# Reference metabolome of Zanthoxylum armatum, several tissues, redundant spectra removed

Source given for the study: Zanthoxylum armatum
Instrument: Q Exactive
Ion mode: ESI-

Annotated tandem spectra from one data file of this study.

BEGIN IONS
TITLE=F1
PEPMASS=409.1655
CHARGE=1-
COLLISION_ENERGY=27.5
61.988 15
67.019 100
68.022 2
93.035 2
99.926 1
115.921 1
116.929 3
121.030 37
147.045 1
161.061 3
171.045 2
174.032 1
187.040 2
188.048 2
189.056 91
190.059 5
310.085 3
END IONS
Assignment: Composition C24H25O6-; not identified further. Estimated probability 0.94.
Fragment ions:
- 189.056 C11H9O3-
- 121.030 C7H5O2-
- 67.019 C4H3O-

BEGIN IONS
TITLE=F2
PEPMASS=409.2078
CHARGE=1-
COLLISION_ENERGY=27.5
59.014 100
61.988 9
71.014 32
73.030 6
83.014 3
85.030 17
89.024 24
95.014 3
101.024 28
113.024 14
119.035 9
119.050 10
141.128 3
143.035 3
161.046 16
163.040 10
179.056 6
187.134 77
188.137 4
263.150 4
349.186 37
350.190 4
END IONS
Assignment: Composition C18H33O10-; not identified further. Estimated probability 0.99.
Fragment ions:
- 187.134 C10H19O3-
- 179.056 C6H11O6-
- 163.040 C9H7O3-
- 161.046 C6H9O5-
- 119.050 C8H7O-
- 119.035 C4H7O4-
- 113.024 C5H5O3-
- 101.024 C4H5O3-
- 89.024 C3H5O3-
- 85.030 C4H5O2-
- 73.030 C3H5O2-
- 71.014 C3H3O2-
- 59.014 C2H3O2-

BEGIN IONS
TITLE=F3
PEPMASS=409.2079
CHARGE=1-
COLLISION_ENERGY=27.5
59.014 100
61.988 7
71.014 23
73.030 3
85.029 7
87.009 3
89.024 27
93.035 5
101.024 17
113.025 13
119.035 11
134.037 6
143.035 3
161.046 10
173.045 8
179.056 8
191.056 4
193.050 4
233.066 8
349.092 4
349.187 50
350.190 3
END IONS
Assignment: Composition C18H33O10-; not identified further. Estimated probability 0.99.
Fragment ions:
- 349.187 C16H29O8-
- 193.050 C10H9O4-
- 179.056 C6H11O6-
- 173.045 C7H9O5-
- 161.046 C6H9O5-
- 119.035 C4H7O4-
- 113.025 C5H5O3-
- 101.024 C4H5O3-
- 93.035 C6H5O-
- 89.024 C3H5O3-
- 85.029 C4H5O2-
- 71.014 C3H3O2-
- 59.014 C2H3O2-

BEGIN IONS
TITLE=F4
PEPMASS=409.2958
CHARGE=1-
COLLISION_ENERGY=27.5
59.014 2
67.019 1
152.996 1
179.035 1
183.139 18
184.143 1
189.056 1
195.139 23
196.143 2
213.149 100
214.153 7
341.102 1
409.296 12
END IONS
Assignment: Composition C24H41O5-; not identified further. Estimated probability 1.00.
Fragment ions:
- 409.296 C24H41O5- (precursor)
- 213.149 C12H21O3-
- 195.139 C12H19O2-
- 183.139 C11H19O2-

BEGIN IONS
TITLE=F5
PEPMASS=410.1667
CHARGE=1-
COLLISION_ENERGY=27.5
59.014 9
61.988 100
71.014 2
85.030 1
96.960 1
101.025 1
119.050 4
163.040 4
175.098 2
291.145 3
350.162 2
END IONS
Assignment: Level 4: C16H28NO11-.
Fragment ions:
- 163.040 C9H7O3-
- 59.014 C2H3O2-

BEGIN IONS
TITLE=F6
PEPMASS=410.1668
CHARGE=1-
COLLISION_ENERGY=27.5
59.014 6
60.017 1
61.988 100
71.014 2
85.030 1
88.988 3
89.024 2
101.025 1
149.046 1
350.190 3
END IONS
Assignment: Level 4: C16H28NO11-.
Fragment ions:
- 59.014 C2H3O2-

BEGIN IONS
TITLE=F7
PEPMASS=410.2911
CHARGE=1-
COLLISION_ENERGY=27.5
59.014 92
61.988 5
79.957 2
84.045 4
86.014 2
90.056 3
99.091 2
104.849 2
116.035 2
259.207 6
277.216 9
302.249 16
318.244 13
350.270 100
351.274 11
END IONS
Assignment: Tentative composition C23H40NO5-. Estimated probability 0.89.
Fragment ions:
- 350.270 C21H36NO3-
- 318.244 C20H32NO2-
- 302.249 C20H32NO-
- 259.207 C18H27O-
- 59.014 C2H3O2-

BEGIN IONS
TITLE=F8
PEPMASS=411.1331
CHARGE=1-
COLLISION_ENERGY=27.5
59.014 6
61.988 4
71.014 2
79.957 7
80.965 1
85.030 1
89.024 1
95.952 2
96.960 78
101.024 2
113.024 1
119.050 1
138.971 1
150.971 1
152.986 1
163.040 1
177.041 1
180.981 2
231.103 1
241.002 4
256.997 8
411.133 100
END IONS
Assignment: Composition C16H27O10S-; not identified further. Estimated probability 0.99.
Fragment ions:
- 411.133 C16H27O10S- (precursor)
- 256.997 C6H9O9S-
- 241.002 C6H9O8S-
- 96.960 HO4S-
- 59.014 C2H3O2-

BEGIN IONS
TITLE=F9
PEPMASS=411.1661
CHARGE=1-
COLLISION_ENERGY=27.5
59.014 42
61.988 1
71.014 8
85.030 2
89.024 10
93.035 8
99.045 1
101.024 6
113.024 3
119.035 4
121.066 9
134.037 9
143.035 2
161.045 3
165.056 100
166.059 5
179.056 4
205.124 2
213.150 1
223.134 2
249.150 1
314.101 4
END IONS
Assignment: Likely formula C20H28O9 ([M-H]-, ion C20H27O9-). Estimated probability 0.89.
Fragment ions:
- 179.056 C6H11O6-
- 165.056 C9H9O3-
- 121.066 C8H9O-
- 101.024 C4H5O3-
- 93.035 C6H5O-
- 89.024 C3H5O3-
- 71.014 C3H3O2-
- 59.014 C2H3O2-

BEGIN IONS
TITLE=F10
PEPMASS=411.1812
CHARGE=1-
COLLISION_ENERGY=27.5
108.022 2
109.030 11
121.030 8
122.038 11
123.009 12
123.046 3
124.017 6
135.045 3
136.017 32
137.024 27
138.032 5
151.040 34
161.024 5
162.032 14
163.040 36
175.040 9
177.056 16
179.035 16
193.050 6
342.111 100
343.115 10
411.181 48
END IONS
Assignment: Likely formula C24H28O6 ([M-H]-, ion C24H27O6-). Estimated probability 1.00.
Fragment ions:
- 411.181 C24H27O6- (precursor)
- 342.111 C19H18O6-•
- 193.050 C10H9O4-
- 179.035 C9H7O4-
- 177.056 C10H9O3-
- 175.040 C10H7O3-
- 163.040 C9H7O3-
- 162.032 C9H6O3-•
- 161.024 C9H5O3-
- 151.040 C8H7O3-
- 137.024 C7H5O3-
- 136.017 C7H4O3-•
- 122.038 C7H6O2-•
- 121.030 C7H5O2-
- 109.030 C6H5O2-

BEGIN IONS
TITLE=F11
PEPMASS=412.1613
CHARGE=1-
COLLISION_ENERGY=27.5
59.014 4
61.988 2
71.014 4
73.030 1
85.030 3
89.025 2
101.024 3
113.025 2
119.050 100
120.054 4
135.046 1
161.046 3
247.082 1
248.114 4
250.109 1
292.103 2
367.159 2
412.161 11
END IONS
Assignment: Tentative composition C19H26NO9-. Estimated probability 0.81.
Fragment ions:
- 412.161 C19H26NO9- (precursor)
- 119.050 C8H7O-
- 71.014 C3H3O2-
- 59.014 C2H3O2-

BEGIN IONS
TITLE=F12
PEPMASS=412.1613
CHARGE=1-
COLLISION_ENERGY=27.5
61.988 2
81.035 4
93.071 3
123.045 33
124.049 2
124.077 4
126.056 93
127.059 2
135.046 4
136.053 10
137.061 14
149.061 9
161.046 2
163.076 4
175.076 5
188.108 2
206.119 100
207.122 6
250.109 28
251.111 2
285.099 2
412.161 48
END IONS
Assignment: Tentative composition C19H26NO9-. Estimated probability 0.69.
Fragment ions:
- 412.161 C19H26NO9- (precursor)
- 250.109 C13H16NO4-
- 206.119 C12H16NO2-
- 175.076 C11H11O2-
- 149.061 C9H9O2-
- 137.061 C8H9O2-
- 126.056 C6H8NO2-
- 124.077 C7H10NO-
- 123.045 C7H7O2-
